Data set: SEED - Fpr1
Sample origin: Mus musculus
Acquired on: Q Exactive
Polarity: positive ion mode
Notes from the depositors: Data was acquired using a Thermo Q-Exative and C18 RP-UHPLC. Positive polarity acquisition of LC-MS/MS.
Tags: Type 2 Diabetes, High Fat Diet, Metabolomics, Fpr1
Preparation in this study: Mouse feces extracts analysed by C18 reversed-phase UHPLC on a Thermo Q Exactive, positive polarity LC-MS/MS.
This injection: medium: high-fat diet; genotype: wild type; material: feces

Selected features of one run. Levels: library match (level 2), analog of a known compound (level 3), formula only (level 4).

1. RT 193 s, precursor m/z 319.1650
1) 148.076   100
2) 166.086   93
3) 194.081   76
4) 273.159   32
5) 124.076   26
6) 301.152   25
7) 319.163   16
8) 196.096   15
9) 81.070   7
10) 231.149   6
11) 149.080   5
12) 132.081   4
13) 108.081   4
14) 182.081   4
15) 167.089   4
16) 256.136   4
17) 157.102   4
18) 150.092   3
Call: The ion is C17H23N2O4+. Estimated probability 1.00.
Peak formulas, by exact mass: 81.070: C6H9+; 108.081: C7H10N+; 124.076: C7H10NO+; 132.081: C9H10N+; 148.076: C9H10NO+; 166.086: C9H12NO2+; 182.081: C9H12NO3+; 194.081: C10H12NO3+; 196.096: C10H14NO3+; 231.149: C14H19N2O+ (C3H4O3 lost); 273.159: C16H21N2O2+ (CH2O2 lost); 319.163: precursor

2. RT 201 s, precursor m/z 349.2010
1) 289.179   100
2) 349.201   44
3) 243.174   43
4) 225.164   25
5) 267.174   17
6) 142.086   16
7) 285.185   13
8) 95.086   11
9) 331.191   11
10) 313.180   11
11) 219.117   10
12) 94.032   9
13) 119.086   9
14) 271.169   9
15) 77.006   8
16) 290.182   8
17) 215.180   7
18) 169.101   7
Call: Likely formula C20H28O5 ([M+H]+, ion C20H29O5+). Estimated probability 0.86.
Ranked candidates for C20H28O5 [M+H]+: 0.05 CC(=O)OC1CCC2(C)C(C1)CC1OC3OC(=O)C4(C)CCC2C1C34; 0.05 Gibberellin A53, C=C1CC23CC1(O)CCC2C1(C)CCCC(C)(C(=O)O)C1C3C(=O)O; 0.90 not listed
Peak formulas, by exact mass: 95.086: C7H11+; 119.086: C9H11+; 169.101: C13H13+; 215.180: C16H23+; 219.117: C17H15+; 225.164: C17H21+; 243.174: C17H23O+; 267.174: C19H23O+ (CH6O4 lost); 271.169: C18H23O2+ (C2H6O3 lost); 285.185: C19H25O2+ (CH2O2 + H2O lost); 289.179: C18H25O3+ (C2H4O2 lost); 313.180: C20H25O3+ (2 H2O lost); 331.191: C20H27O4+ (H2O lost); 349.201: precursor

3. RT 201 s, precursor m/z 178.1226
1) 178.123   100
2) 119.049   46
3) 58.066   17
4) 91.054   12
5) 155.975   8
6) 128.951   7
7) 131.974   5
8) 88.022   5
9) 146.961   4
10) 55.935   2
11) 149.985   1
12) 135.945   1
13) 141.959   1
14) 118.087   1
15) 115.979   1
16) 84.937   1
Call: The ion is C11H16NO+. Estimated probability 1.00.
Ranked candidates for C11H16NO [M]+: 0.28 (2-formylphenyl)methyl-trimethylazanium, C[N+](C)(C)Cc1ccccc1C=O; 0.17 trimethyl(phenacyl)azanium, C[N+](C)(C)CC(=O)c1ccccc1; 0.11 (3-formylphenyl)methyl-trimethylazanium, C[N+](C)(C)Cc1cccc(C=O)c1; 0.07 (4-formylphenyl)methyl-trimethylazanium, C[N+](C)(C)Cc1ccc(C=O)cc1; 0.37 not listed
Peak formulas, by exact mass: 58.066: C3H8N+; 91.054: C7H7+ (C4H9NO lost); 119.049: C8H7O+ (C3H9N lost); 178.123: precursor

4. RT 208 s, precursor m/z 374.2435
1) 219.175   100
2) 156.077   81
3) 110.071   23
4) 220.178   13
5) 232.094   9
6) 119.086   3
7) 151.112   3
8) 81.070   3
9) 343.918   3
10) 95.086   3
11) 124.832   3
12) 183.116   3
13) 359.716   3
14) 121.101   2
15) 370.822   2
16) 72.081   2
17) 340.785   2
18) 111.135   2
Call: Likely formula C21H31N3O3 ([M+H]+, ion C21H32N3O3+). Likely class: Carboxylic acids and derivatives. Estimated probability 0.97.
Ranked candidates for C21H31N3O3 [M+H]+: 0.20 CC(C)(C)c1cc(CNC(Cc2cnc[nH]2)C(=O)O)cc(C(C)(C)C)c1O (in silico); 0.80 not listed
Peak formulas, by exact mass: 110.071: C5H8N3+; 156.077: C6H10N3O2+; 219.175: C15H23O+

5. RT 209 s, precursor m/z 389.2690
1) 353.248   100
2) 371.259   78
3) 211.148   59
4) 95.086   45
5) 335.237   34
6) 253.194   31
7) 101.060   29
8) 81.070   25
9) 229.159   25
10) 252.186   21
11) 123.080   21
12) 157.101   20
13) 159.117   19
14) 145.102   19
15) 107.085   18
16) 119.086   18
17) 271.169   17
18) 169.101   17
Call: The ion is C24H37O4+. Likely class: Steroids and steroid derivatives. Estimated probability 1.00.
Peak formulas, by exact mass: 81.070: C6H9+; 95.086: C7H11+; 101.060: C5H9O2+; 107.085: C8H11+; 119.086: C9H11+; 123.080: C8H11O+; 145.102: C11H13+; 157.101: C12H13+; 159.117: C12H15+; 169.101: C13H13+; 211.148: C16H19+; 229.159: C16H21O+; 252.186: C19H24+•; 253.194: C19H25+; 271.169: C18H23O2+; 335.237: C24H31O+ (3 H2O lost); 353.248: C24H33O2+ (2 H2O lost); 371.259: C24H35O3+ (H2O lost)

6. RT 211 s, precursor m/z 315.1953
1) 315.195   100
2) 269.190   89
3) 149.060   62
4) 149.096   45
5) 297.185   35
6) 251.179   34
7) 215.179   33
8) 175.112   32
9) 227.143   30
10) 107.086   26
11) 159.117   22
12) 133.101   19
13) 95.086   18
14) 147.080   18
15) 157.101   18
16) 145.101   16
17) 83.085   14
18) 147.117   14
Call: The ion is C20H27O3+. Estimated probability 1.00.
Peak formulas, by exact mass: 83.085: C6H11+; 95.086: C7H11+; 107.086: C8H11+; 133.101: C10H13+; 145.101: C11H13+; 147.080: C10H11O+; 147.117: C11H15+; 149.060: C9H9O2+; 149.096: C10H13O+; 157.101: C12H13+; 159.117: C12H15+; 175.112: C12H15O+; 215.179: C16H23+; 227.143: C16H19O+ (C4H8O2 lost); 251.179: C19H23+ (CH2O2 + H2O lost); 269.190: C19H25O+ (CH2O2 lost); 297.185: C20H25O2+ (H2O lost); 315.195: precursor

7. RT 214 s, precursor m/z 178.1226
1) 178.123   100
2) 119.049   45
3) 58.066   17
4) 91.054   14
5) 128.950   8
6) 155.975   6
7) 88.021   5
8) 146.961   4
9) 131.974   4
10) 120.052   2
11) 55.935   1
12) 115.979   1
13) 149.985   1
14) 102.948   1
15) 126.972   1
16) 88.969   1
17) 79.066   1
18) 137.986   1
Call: The ion is C11H16NO+. Estimated probability 1.00.
Ranked candidates for C11H16NO [M]+: 0.28 (2-formylphenyl)methyl-trimethylazanium, C[N+](C)(C)Cc1ccccc1C=O; 0.17 trimethyl(phenacyl)azanium, C[N+](C)(C)CC(=O)c1ccccc1; 0.11 (3-formylphenyl)methyl-trimethylazanium, C[N+](C)(C)Cc1cccc(C=O)c1; 0.07 (4-formylphenyl)methyl-trimethylazanium, C[N+](C)(C)Cc1ccc(C=O)cc1; 0.37 not listed
Peak formulas, by exact mass: 58.066: C3H8N+; 91.054: C7H7+ (C4H9NO lost); 119.049: C8H7O+ (C3H9N lost); 178.123: precursor

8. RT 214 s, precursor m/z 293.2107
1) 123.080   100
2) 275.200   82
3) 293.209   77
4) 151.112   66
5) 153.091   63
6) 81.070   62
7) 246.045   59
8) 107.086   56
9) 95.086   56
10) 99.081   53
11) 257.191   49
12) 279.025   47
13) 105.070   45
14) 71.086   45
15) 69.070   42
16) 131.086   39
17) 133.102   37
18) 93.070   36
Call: Unknown.

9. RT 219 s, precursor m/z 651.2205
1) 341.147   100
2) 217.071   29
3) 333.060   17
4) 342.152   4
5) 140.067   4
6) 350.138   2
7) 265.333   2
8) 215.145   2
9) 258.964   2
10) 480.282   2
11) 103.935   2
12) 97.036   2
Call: Not annotated.

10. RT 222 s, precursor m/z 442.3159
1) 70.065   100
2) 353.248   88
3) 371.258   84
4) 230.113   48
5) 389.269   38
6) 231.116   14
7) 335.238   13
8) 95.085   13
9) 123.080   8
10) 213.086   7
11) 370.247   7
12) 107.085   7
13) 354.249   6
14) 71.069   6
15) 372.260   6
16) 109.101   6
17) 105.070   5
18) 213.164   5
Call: The ion is C24H44NO6+. Estimated probability 0.96.
Peak formulas, by exact mass: 95.085: C7H11+; 105.070: C8H9+; 107.085: C8H11+; 109.101: C8H13+; 123.080: C8H11O+; 213.164: C16H21+; 353.248: C24H33O2+ (H11NO4 lost); 371.258: C24H35O3+ (H9NO3 lost); 389.269: C24H37O4+ (2 H2O + NH3 lost)

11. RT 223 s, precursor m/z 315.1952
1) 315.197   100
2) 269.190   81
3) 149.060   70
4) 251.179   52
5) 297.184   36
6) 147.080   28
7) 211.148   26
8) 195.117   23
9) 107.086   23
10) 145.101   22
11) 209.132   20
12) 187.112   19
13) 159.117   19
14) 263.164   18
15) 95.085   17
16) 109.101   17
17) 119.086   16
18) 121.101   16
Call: The ion is C20H27O3+. Estimated probability 1.00.
Peak formulas, by exact mass: 95.085: C7H11+; 107.086: C8H11+; 109.101: C8H13+; 119.086: C9H11+; 121.101: C9H13+; 145.101: C11H13+; 147.080: C10H11O+; 149.060: C9H9O2+; 159.117: C12H15+; 187.112: C13H15O+; 195.117: C15H15+; 209.132: C16H17+; 211.148: C16H19+; 251.179: C19H23+ (CH2O2 + H2O lost); 263.164: C16H23O3+ (C4H4 lost); 269.190: C19H25O+ (CH2O2 lost); 297.184: C20H25O2+ (H2O lost); 315.197: precursor

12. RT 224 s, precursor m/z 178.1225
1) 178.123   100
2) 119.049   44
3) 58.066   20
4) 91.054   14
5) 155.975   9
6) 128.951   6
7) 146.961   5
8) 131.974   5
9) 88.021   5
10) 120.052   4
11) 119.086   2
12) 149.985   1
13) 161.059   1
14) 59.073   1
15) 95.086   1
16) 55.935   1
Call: The ion is C11H16NO+. Estimated probability 1.00.
Ranked candidates for C11H16NO [M]+: 0.28 (2-formylphenyl)methyl-trimethylazanium, C[N+](C)(C)Cc1ccccc1C=O; 0.17 trimethyl(phenacyl)azanium, C[N+](C)(C)CC(=O)c1ccccc1; 0.11 (3-formylphenyl)methyl-trimethylazanium, C[N+](C)(C)Cc1cccc(C=O)c1; 0.07 (4-formylphenyl)methyl-trimethylazanium, C[N+](C)(C)Cc1ccc(C=O)cc1; 0.37 not listed
Peak formulas, by exact mass: 58.066: C3H8N+; 91.054: C7H7+ (C4H9NO lost); 119.049: C8H7O+ (C3H9N lost); 119.086: C9H11+ (C2H5NO lost); 178.123: precursor

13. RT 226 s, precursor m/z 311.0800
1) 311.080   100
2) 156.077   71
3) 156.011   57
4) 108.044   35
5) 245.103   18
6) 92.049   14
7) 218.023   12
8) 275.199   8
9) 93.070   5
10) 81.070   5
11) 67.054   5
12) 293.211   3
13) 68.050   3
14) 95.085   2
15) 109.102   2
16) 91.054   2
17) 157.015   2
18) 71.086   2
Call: C12H14N4O4S, [M+H]+: Sulfadimethoxine or an isomer (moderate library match). COc1cc(NS(=O)(=O)c2ccc(N)cc2)nc(OC)n1 Ambiguous: Sulfadoxine (COc1ncnc(NS(=O)(=O)c2ccc(N)cc2)c1OC) fits too.
Peak formulas, by exact mass: 92.049: C6H6N+; 108.044: C6H6NO+; 156.011: C6H6NO2S+; 156.077: C6H10N3O2+; 218.023: C6H8N3O4S+ (C6H7N lost); 245.103: C12H13N4O2+ (H2O2S lost); 311.080: precursor

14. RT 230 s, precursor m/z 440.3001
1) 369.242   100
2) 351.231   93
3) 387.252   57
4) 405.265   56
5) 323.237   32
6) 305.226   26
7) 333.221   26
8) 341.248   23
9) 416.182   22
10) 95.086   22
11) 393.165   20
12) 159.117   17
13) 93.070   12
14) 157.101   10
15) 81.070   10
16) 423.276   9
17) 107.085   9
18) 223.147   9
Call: Likely formula C24H38O6 ([M+NH4]+, ion C24H42NO6+). Estimated probability 0.95.
Ranked candidates for C24H38O6 [M+NH4]+: 0.15 CC(CCC(=O)O)C1CCC2C3C(O)CC4CC(O)CCC4(C)C3C(=O)C(O)C12C; 0.11 CC(CCC(=O)O)C1CCC2C3C(=O)C(O)C4CC(O)CCC4(C)C3CC(O)C12C; 0.04 CC(CCC(=O)O)C1CCC2C3C(O)CC4CC(O)CCC4(C)C3(O)CC(=O)C12C; 0.70 not listed
Peak formulas, by exact mass: 81.070: C6H9+; 93.070: C7H9+; 95.086: C7H11+; 107.085: C8H11+; 157.101: C12H13+; 159.117: C12H15+; 305.226: C23H29+; 323.237: C23H31O+; 341.248: C23H33O2+ (CH9NO4 lost); 351.231: C24H31O2+ (H11NO4 lost); 369.242: C24H33O3+ (H9NO3 lost); 387.252: C24H35O4+ (2 H2O + NH3 lost); 405.265: C24H37O5+ (H2O + NH3 lost); 423.276: C24H39O6+ (NH3 lost)

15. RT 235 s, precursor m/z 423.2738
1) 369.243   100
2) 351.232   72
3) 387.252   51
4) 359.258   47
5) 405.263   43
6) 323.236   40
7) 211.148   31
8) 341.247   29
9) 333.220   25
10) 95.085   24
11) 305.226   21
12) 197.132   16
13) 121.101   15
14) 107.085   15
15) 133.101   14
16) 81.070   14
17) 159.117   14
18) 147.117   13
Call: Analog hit: 3a-7,12-diketo-cholanic-acid | CC(CCC(=O)O)C1CCC2C3C(=O)CC4CC(O)CCC4(C)C3CC(=O)C12C | [M+H]+ | delta +18.0106 | +H2O. That gives C24H39O6+. Probably water added: a hydrated form, or a less dehydrated ion of the same compound; the site is not known. The scaffold is a hypothesis.
Peak formulas, by exact mass: 95.085: C7H11+; 107.085: C8H11+; 121.101: C9H13+; 133.101: C10H13+; 147.117: C11H15+; 159.117: C12H15+; 197.132: C15H17+; 211.148: C16H19+; 305.226: C23H29+; 323.236: C23H31O+; 341.247: C23H33O2+ (CH6O4 lost); 351.232: C24H31O2+ (H8O4 lost); 359.258: C23H35O3+ (CH2O2 + H2O lost); 369.243: C24H33O3+ (3 H2O lost); 387.252: C24H35O4+ (2 H2O lost); 405.263: C24H37O5+ (H2O lost)

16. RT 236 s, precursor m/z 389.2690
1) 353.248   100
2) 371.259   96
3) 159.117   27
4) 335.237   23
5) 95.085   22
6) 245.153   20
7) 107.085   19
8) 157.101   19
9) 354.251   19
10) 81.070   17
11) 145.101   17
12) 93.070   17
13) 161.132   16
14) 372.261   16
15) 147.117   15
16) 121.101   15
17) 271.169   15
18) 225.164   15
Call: The ion is C24H37O4+. Estimated probability 1.00.
Peak formulas, by exact mass: 81.070: C6H9+; 93.070: C7H9+; 95.085: C7H11+; 107.085: C8H11+; 121.101: C9H13+; 145.101: C11H13+; 147.117: C11H15+; 157.101: C12H13+; 159.117: C12H15+; 161.132: C12H17+; 225.164: C17H21+; 245.153: C16H21O2+; 271.169: C18H23O2+; 335.237: C24H31O+ (3 H2O lost); 353.248: C24H33O2+ (2 H2O lost); 371.259: C24H35O3+ (H2O lost)

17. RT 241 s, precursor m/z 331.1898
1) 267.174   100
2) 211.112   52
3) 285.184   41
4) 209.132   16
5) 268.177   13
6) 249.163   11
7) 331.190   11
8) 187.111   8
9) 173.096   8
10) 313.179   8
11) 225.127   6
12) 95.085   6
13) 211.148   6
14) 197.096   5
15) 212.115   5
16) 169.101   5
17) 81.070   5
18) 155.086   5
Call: The ion is C20H27O4+. Likely class: Prenol lipids. Estimated probability 1.00.
Peak formulas, by exact mass: 81.070: C6H9+; 95.085: C7H11+; 155.086: C12H11+; 169.101: C13H13+; 173.096: C12H13O+; 187.111: C13H15O+; 197.096: C14H13O+; 209.132: C16H17+; 211.112: C15H15O+; 211.148: C16H19+; 225.127: C16H17O+; 249.163: C19H21+ (CH6O4 lost); 267.174: C19H23O+ (CH2O2 + H2O lost); 285.184: C19H25O2+ (CH2O2 lost); 313.179: C20H25O3+ (H2O lost); 331.190: precursor

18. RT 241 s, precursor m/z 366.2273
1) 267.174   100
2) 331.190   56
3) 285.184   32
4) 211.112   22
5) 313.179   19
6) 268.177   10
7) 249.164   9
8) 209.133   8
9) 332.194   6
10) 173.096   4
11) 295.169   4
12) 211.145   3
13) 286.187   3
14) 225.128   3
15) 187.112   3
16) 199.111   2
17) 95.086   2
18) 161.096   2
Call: Likely formula C20H28O5 ([M+NH4]+, ion C20H32NO5+). Likely class: Prenol lipids. Estimated probability 0.95.
Peak formulas, by exact mass: 173.096: C12H13O+; 249.164: C19H21+; 267.174: C19H23O+ (CH9NO4 lost); 285.184: C19H25O2+ (CH7NO3 lost); 313.179: C20H25O3+ (2 H2O + NH3 lost); 331.190: C20H27O4+ (H2O + NH3 lost)

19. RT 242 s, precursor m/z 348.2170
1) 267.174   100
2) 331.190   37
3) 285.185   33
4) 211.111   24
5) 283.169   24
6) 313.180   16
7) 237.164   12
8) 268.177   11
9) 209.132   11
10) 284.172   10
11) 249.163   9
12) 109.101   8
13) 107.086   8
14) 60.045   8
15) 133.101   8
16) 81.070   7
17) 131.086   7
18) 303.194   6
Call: Likely formula C20H26O4 ([M+NH4]+, ion C20H30NO4+). Estimated probability 0.96.
Ranked candidates for C20H26O4 [M+NH4]+: 0.11 C=C1C(=O)C23CCC1CC2C12CCCC(C)(COC1=O)C2CC3O; 0.05 C=C1C(=O)C23CCC4C5(C)CCCC4(OC5=O)C2(C)CCC1(O)C3; 0.03 CC1(C(=O)O)CCCC2(C)C1CCC1(C=O)c3occc3CCC12; 0.81 not listed
Peak formulas, by exact mass: 81.070: C6H9+; 107.086: C8H11+; 109.101: C8H13+; 131.086: C10H11+; 133.101: C10H13+; 237.164: C18H21+; 249.163: C19H21+ (CH9NO4 lost); 267.174: C19H23O+ (CH7NO3 lost); 283.169: C19H23O2+ (CH7NO2 lost); 285.185: C19H25O2+ (CH5NO2 lost); 303.194: C19H27O3+ (CH3NO lost); 313.180: C20H25O3+ (H2O + NH3 lost); 331.190: C20H27O4+ (NH3 lost)

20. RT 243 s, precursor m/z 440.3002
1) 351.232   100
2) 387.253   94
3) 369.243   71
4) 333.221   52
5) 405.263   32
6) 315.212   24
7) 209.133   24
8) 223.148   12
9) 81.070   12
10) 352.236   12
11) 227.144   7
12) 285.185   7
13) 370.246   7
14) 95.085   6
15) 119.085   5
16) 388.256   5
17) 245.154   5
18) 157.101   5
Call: Likely formula C24H38O6 ([M+NH4]+, ion C24H42NO6+). Estimated probability 0.90.
Ranked candidates for C24H38O6 [M+NH4]+: 0.15 CC(CCC(=O)O)C1CCC2C3C(=O)C(O)C4CC(O)CCC4(C)C3CC(O)C12C; 0.11 CC(CCC(=O)O)C1CCC2C3C(O)CC4CC(O)CCC4(C)C3C(=O)C(O)C12C; 0.05 CC(CCC(=O)O)C1CCC2C3C(O)CC4CC(=O)C(O)CC4(C)C3CC(O)C12C; 0.69 not listed
Peak formulas, by exact mass: 81.070: C6H9+; 95.085: C7H11+; 119.085: C9H11+; 157.101: C12H13+; 209.133: C16H17+; 223.148: C17H19+; 227.144: C16H19O+; 351.232: C24H31O2+ (H11NO4 lost); 369.243: C24H33O3+ (H9NO3 lost); 387.253: C24H35O4+ (2 H2O + NH3 lost); 405.263: C24H37O5+ (H2O + NH3 lost)

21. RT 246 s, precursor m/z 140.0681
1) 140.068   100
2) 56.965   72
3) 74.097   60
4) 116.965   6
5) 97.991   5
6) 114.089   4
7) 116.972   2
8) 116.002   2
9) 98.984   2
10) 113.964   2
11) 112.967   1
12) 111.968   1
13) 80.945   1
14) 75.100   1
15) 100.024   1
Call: No confident match or formula.

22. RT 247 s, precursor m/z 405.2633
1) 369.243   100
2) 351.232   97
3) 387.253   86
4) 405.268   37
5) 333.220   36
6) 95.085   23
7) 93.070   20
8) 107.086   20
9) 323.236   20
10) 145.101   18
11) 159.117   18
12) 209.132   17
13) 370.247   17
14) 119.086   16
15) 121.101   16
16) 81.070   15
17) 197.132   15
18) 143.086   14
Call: The ion is C24H37O5+. Estimated probability 1.00.
Peak formulas, by exact mass: 81.070: C6H9+; 93.070: C7H9+; 95.085: C7H11+; 107.086: C8H11+; 119.086: C9H11+; 121.101: C9H13+; 143.086: C11H11+; 145.101: C11H13+; 159.117: C12H15+; 197.132: C15H17+; 209.132: C16H17+; 323.236: C23H31O+ (CH6O4 lost); 333.220: C24H29O+ (H8O4 lost); 351.232: C24H31O2+ (3 H2O lost); 369.243: C24H33O3+ (2 H2O lost); 387.253: C24H35O4+ (H2O lost)

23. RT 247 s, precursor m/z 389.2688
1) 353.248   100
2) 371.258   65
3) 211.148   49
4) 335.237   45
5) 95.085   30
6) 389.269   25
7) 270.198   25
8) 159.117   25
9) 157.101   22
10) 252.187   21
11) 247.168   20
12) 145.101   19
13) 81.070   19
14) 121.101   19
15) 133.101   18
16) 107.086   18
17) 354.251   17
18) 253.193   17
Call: The ion is C24H37O4+. Likely class: Steroids and steroid derivatives. Estimated probability 1.00.
Peak formulas, by exact mass: 81.070: C6H9+; 95.085: C7H11+; 107.086: C8H11+; 121.101: C9H13+; 133.101: C10H13+; 145.101: C11H13+; 157.101: C12H13+; 159.117: C12H15+; 211.148: C16H19+; 247.168: C16H23O2+; 252.187: C19H24+•; 270.198: C19H26O+•; 335.237: C24H31O+ (3 H2O lost); 353.248: C24H33O2+ (2 H2O lost); 371.258: C24H35O3+ (H2O lost); 389.269: precursor

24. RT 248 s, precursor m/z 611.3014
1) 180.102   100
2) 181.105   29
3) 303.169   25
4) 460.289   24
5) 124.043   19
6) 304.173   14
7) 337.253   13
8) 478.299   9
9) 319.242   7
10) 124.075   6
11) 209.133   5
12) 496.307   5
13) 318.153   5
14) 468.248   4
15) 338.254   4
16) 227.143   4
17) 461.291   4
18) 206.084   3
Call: Unknown.

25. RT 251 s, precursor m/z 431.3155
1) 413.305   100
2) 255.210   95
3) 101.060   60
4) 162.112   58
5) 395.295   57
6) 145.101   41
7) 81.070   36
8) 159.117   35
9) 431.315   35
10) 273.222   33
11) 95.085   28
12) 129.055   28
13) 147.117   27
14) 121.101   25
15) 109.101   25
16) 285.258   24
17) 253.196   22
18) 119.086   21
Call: The ion is C27H43O4+. Estimated probability 0.99.
Peak formulas, by exact mass: 81.070: C6H9+; 95.085: C7H11+; 101.060: C5H9O2+; 109.101: C8H13+; 119.086: C9H11+; 121.101: C9H13+; 129.055: C6H9O3+; 145.101: C11H13+; 147.117: C11H15+; 159.117: C12H15+; 253.196: C19H25+; 255.210: C19H27+; 273.222: C19H29O+; 285.258: C21H33+; 395.295: C27H39O2+ (2 H2O lost); 413.305: C27H41O3+ (H2O lost); 431.315: precursor

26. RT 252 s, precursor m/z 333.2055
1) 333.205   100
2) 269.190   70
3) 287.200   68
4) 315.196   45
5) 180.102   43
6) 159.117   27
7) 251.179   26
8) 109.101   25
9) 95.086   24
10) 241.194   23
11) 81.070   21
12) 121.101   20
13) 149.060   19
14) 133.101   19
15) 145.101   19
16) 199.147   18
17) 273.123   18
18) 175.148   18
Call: Likely formula C20H28O4 ([M+H]+, ion C20H29O4+). Estimated probability 0.90.
Peak formulas, by exact mass: 81.070: C6H9+; 95.086: C7H11+; 109.101: C8H13+; 121.101: C9H13+; 133.101: C10H13+; 145.101: C11H13+; 149.060: C9H9O2+; 159.117: C12H15+; 175.148: C13H19+; 199.147: C15H19+; 241.194: C18H25+ (C2H4O4 lost); 251.179: C19H23+ (CH6O4 lost); 269.190: C19H25O+ (CH2O2 + H2O lost); 287.200: C19H27O2+ (CH2O2 lost); 315.196: C20H27O3+ (H2O lost); 333.205: precursor

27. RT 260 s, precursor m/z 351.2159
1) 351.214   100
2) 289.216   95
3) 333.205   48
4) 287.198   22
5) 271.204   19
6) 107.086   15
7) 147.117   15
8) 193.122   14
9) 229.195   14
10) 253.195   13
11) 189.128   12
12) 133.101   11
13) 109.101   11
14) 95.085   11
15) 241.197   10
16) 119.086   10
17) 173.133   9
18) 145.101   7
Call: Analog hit: a known compound | C=CC1(C)CC(O)C2(CCC3C(C)(C(=O)O)CCCC3(C)C2=O)C1 | [M+H]+ | delta +15.9949 | +O. That gives C20H30O5 ([M+H]+). Treat the relationship as a lead only.
Peak formulas, by exact mass: 107.086: C8H11+; 109.101: C8H13+; 119.086: C9H11+; 133.101: C10H13+; 145.101: C11H13+; 147.117: C11H15+; 173.133: C13H17+; 189.128: C13H17O+; 193.122: C12H17O2+; 229.195: C17H25+; 253.195: C19H25+ (CH6O5 lost); 271.204: C19H27O+ (CH4O4 lost); 289.216: C19H29O2+ (CH2O3 lost); 333.205: C20H29O4+ (H2O lost); 351.214: precursor

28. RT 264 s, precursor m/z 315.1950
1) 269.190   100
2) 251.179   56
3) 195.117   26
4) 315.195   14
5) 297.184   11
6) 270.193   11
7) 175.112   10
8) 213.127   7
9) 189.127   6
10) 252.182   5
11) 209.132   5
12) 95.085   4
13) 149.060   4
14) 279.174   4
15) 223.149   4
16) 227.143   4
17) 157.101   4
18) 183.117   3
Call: The ion is C20H27O3+. Possibly formed in the source. Estimated probability 1.00.
Peak formulas, by exact mass: 95.085: C7H11+; 149.060: C9H9O2+; 175.112: C12H15O+; 189.127: C13H17O+; 195.117: C15H15+; 209.132: C16H17+; 213.127: C15H17O+; 223.149: C17H19+ (C3H8O3 lost); 251.179: C19H23+ (CH2O2 + H2O lost); 269.190: C19H25O+ (CH2O2 lost); 279.174: C20H23O+ (2 H2O lost); 297.184: C20H25O2+ (H2O lost); 315.195: precursor

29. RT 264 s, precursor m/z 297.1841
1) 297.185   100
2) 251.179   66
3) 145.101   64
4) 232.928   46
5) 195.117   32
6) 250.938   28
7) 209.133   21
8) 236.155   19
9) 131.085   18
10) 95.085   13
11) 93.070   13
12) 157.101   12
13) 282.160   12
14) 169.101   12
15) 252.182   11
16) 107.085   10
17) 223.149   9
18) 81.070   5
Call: The ion is C20H25O2+. Likely class: Prenol lipids. Possibly formed in the source. Estimated probability 1.00.
Peak formulas, by exact mass: 81.070: C6H9+; 93.070: C7H9+; 95.085: C7H11+; 107.085: C8H11+; 131.085: C10H11+; 145.101: C11H13+; 157.101: C12H13+; 169.101: C13H13+; 195.117: C15H15+; 209.133: C16H17+ (C4H8O2 lost); 223.149: C17H19+ (C3H6O2 lost); 251.179: C19H23+ (CH2O2 lost); 282.160: C19H22O2+•; 297.185: precursor
